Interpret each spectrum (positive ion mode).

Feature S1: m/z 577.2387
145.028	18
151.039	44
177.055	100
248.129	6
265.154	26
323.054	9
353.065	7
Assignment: C28H37N2O11+; most likely C28H36N2O11 as [M+H]+. No structure assigned. Confidence 0.97. It comes off at 2.8 min.
Assigned peaks: 265.154 C14H21N2O3+ | 248.129 C14H18NO3+ | 177.055 C10H9O3+ | 151.039 C8H7O3+ | 145.028 C9H5O2+

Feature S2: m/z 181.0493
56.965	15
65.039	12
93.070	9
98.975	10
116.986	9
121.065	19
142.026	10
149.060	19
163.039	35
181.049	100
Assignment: The ion is C9H9O4+. Confidence 1.00. It comes off at 2.9 min.
Assigned peaks: 181.049 C9H9O4+ (precursor) | 163.039 C9H7O3+ | 142.026 C6H6O4+• | 93.070 C7H9+ | 65.039 C5H5+

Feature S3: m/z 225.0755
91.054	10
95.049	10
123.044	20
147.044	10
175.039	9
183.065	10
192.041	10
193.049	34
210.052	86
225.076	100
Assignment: The ion is C11H13O5+. Confidence 1.00. It comes off at 2.9 min.
Assigned peaks: 225.076 C11H13O5+ (precursor) | 210.052 C10H10O5+• | 193.049 C10H9O4+ | 192.041 C10H8O4+• | 183.065 C9H11O4+ | 175.039 C10H7O3+ | 147.044 C9H7O2+ | 123.044 C7H7O2+ | 95.049 C6H7O+ | 91.054 C7H7+

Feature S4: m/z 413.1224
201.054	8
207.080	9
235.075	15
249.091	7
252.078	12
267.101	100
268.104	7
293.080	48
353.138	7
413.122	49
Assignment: Formula only (level 4): ion C22H21O8+; adduct uncertain. It comes off at 3.0 min.
Assigned peaks: 413.122 C22H21O8+ (precursor) | 293.080 C18H13O4+ | 267.101 C17H15O3+ | 252.078 C16H12O3+• | 249.091 C17H13O2+ | 235.075 C16H11O2+ | 207.080 C15H11O+ | 201.054 C12H9O3+

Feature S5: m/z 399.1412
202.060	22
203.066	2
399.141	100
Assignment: C20H24NaO7+; most likely C20H24O7 as [M+Na]+. No structure assigned. Confidence 0.99. It comes off at 3.0 min.
Assigned peaks: 399.141 C20H24NaO7+ (precursor) | 202.060 C10H11NaO3+•
Possible structures for C20H24O7 [M+Na]+ (probability): COc1cc(C(O)C(CO)Oc2ccc(C=CCO)cc2OC)ccc1O (20%) | none of these (80%)

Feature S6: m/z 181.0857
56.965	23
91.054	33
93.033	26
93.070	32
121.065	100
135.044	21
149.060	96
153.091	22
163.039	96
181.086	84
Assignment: The ion is C10H13O3+. Confidence 1.00. It comes off at 2.9 min.
Assigned peaks: 181.086 C10H13O3+ (precursor) | 153.091 C9H13O2+ | 149.060 C9H9O2+ | 135.044 C8H7O2+ | 121.065 C8H9O+ | 93.070 C7H9+ | 93.033 C6H5O+ | 91.054 C7H7+

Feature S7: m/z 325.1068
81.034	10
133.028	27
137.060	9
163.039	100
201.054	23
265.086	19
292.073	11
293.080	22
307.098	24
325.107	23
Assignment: The ion is C19H17O5+. Confidence 0.99. It comes off at 3.0 min.
Assigned peaks: 325.107 C19H17O5+ (precursor) | 293.080 C18H13O4+ | 292.073 C18H12O4+• | 265.086 C17H13O3+ | 201.054 C12H9O3+ | 163.039 C9H7O3+ | 137.060 C8H9O2+ | 133.028 C8H5O2+ | 81.034 C5H5O+

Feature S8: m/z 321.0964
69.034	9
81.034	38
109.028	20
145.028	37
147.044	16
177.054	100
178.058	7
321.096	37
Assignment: The ion is C16H17O7+. Likely class: Cinnamic acids and derivatives. Confidence 0.94. It comes off at 3.0 min.
Assigned peaks: 321.096 C16H17O7+ (precursor) | 177.054 C10H9O3+ | 147.044 C9H7O2+ | 145.028 C9H5O2+ | 109.028 C6H5O2+ | 81.034 C5H5O+ | 69.034 C4H5O+

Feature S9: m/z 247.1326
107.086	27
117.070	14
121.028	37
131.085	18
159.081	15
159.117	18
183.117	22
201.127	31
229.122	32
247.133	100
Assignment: The ion is C15H19O3+. Confidence 1.00. It comes off at 2.9 min.
Assigned peaks: 247.133 C15H19O3+ (precursor) | 229.122 C15H17O2+ | 201.127 C14H17O+ | 183.117 C14H15+ | 159.117 C12H15+ | 159.081 C11H11O+ | 131.085 C10H11+ | 121.028 C7H5O2+ | 117.070 C9H9+ | 107.086 C8H11+

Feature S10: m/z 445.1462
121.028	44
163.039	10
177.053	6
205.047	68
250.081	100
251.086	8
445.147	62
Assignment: C21H26NaO9+; most likely C21H26O9 as [M+Na]+. No structure assigned. Confidence 0.96. It comes off at 2.9 min.
Assigned peaks: 445.147 C21H26NaO9+ (precursor) | 250.081 C11H15NaO5+• | 205.047 C9H10NaO4+ | 163.039 C9H7O3+ | 121.028 C7H5O2+

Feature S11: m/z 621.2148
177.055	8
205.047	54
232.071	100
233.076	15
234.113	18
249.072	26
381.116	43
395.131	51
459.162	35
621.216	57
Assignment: C28H38NaO14+; most likely C28H38O14 as [M+Na]+. No structure assigned. Likely class: Lignan glycosides. Confidence 0.96. It comes off at 2.8 min.
Assigned peaks: 621.216 C28H38NaO14+ (precursor) | 459.162 C22H28NaO9+ | 395.131 C17H24NaO9+ | 381.116 C16H22NaO9+ | 249.072 C11H14NaO5+ | 232.071 C11H13NaO4+• | 205.047 C9H10NaO4+ | 177.055 C10H9O3+
Possible structures for C28H38O14 [M+Na]+ (probability): COc1cc(C=CCO)cc(OC)c1OC(CO)C(O)c1cc(OC)c(OC2OC(CO)C(O)C(O)C2O)c(OC)c1 (44%) | COc1cc(C(O)C(COC2OC(CO)C(O)C(O)C2O)Oc2c(OC)cc(CC=CO)cc2OC)cc(OC)c1O (4%) | COc1cc(OC(CO)C(O)c2cc(OC)c(OC3OC(CO)C(O)C(O)C3O)c(OC)c2)c(OC)cc1C=CCO (4%) | none of these (48%)

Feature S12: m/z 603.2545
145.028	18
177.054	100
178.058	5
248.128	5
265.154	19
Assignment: The ion is C30H39N2O11+. Confidence 0.99. It comes off at 3.0 min.
Assigned peaks: 265.154 C14H21N2O3+ | 248.128 C14H18NO3+ | 177.054 C10H9O3+ | 145.028 C9H5O2+

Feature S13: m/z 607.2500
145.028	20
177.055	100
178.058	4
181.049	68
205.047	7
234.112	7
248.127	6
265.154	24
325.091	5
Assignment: C29H39N2O12+; most likely C29H38N2O12 as [M+H]+. No structure assigned. Confidence 0.90. It comes off at 2.8 min.
Assigned peaks: 325.091 C15H17O8+ | 265.154 C14H21N2O3+ | 248.127 C14H18NO3+ | 234.112 C13H16NO3+ | 181.049 C9H9O4+ | 177.055 C10H9O3+ | 145.028 C9H5O2+
Possible structures for C29H38N2O12 [M+H]+ (probability): COc1cc(C=CC(=O)NCCCCN)ccc1OC1OC(COC(=O)c2cc(OC)c(O)c(OC)c2)C(O)C(O)C1O (in silico) (19%) | none of these (81%)

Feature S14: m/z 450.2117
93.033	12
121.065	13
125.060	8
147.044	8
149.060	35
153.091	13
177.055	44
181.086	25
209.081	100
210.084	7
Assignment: C23H32NO8+; most likely C23H28O8 as [M+NH4]+. No structure assigned. Confidence 0.97. It comes off at 2.9 min.
Assigned peaks: 209.081 C11H13O4+ | 181.086 C10H13O3+ | 177.055 C10H9O3+ | 153.091 C9H13O2+ | 149.060 C9H9O2+ | 147.044 C9H7O2+ | 125.060 C7H9O2+ | 121.065 C8H9O+ | 93.033 C6H5O+

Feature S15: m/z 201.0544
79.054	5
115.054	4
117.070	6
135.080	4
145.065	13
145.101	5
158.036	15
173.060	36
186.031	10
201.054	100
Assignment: The ion is C12H9O3+. Confidence 1.00. It comes off at 3.0 min.
Assigned peaks: 201.054 C12H9O3+ (precursor) | 186.031 C11H6O3+• | 173.060 C11H9O2+ | 158.036 C10H6O2+• | 145.065 C10H9O+ | 117.070 C9H9+ | 115.054 C9H7+

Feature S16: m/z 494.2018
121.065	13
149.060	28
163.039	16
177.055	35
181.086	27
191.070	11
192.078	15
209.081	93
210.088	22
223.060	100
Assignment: C24H32NO10+; most likely C24H28O10 as [M+NH4]+. No structure assigned. Confidence 0.98. It comes off at 2.9 min.
Assigned peaks: 223.060 C11H11O5+ | 210.088 C11H14O4+• | 209.081 C11H13O4+ | 192.078 C11H12O3+• | 191.070 C11H11O3+ | 181.086 C10H13O3+ | 177.055 C10H9O3+ | 163.039 C9H7O3+ | 149.060 C9H9O2+ | 121.065 C8H9O+
Possible structures for C24H28O10 [M+NH4]+ (probability): COc1cc(C(=O)C(COC(C)=O)Oc2c(OC)cc(C)cc2OC)cc(OC)c1OC(C)=O (8%) | COc1cc(C(OC(C)=O)C(C)Oc2c(OC)cc(C=CC(=O)O)cc2OC)cc(OC)c1O (in silico) (4%) | none of these (88%)

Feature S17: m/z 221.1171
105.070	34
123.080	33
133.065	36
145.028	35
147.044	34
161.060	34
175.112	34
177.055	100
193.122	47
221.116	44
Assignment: The ion is C13H17O3+. Confidence 0.98. It comes off at 3.0 min.
Assigned peaks: 221.116 C13H17O3+ (precursor) | 193.122 C12H17O2+ | 177.055 C10H9O3+ | 175.112 C12H15O+ | 161.060 C10H9O2+ | 147.044 C9H7O2+ | 133.065 C9H9O+ | 123.080 C8H11O+ | 105.070 C8H9+

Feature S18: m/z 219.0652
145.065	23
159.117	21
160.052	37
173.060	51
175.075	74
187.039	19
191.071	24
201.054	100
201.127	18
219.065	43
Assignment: C12H11O4+; most likely C12H10O4 as [M+H]+. No structure assigned. Confidence 0.94. It comes off at 3.0 min.
Assigned peaks: 219.065 C12H11O4+ (precursor) | 201.054 C12H9O3+ | 191.071 C11H11O3+ | 187.039 C11H7O3+ | 175.075 C11H11O2+ | 173.060 C11H9O2+ | 160.052 C10H8O2+• | 145.065 C10H9O+

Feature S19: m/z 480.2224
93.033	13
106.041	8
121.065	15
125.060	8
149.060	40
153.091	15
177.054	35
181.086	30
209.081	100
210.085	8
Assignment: C24H34NO9+; most likely C24H30O9 as [M+NH4]+. No structure assigned. Confidence 0.97. It comes off at 2.9 min.
Assigned peaks: 209.081 C11H13O4+ | 181.086 C10H13O3+ | 177.054 C10H9O3+ | 153.091 C9H13O2+ | 149.060 C9H9O2+ | 125.060 C7H9O2+ | 121.065 C8H9O+ | 93.033 C6H5O+

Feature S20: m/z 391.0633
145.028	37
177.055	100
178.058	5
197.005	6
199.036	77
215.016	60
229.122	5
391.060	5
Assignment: C16H16NaO10+; most likely C16H16O10 as [M+Na]+. No structure assigned. Confidence 0.99. It comes off at 2.9 min.
Assigned peaks: 391.060 C16H16NaO10+ (precursor) | 215.016 C6H8NaO7+ | 199.036 C10H8NaO3+ | 197.005 C6H6NaO6+ | 177.055 C10H9O3+ | 145.028 C9H5O2+
Possible structures for C16H16O10 [M+Na]+ (probability): COc1cc(C=CC(=O)OC(=O)CC(O)(CC(=O)O)C(=O)O)ccc1O (21%) | COc1cc(C=CC(=O)OC(C(=O)O)C(CC(=O)O)C(=O)O)ccc1O (in silico) (9%) | none of these (70%)

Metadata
Source given for the study: C57BL/6N
Instrument: Q Exactive
Preparation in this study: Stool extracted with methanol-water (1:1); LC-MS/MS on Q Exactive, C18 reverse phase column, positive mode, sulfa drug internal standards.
This injection: extract: methanol-water (1:1); latitude and longitude as deposited: 42.06 N, 87.67 W; method: C18 reverse phase, positive mode, Q Exactive; material: rodent bedding; time: pre sleep deprivation
Title: ONR Primary - Stool
Keywords: sleep, GNPS, ONR, Stool, Metabolomics
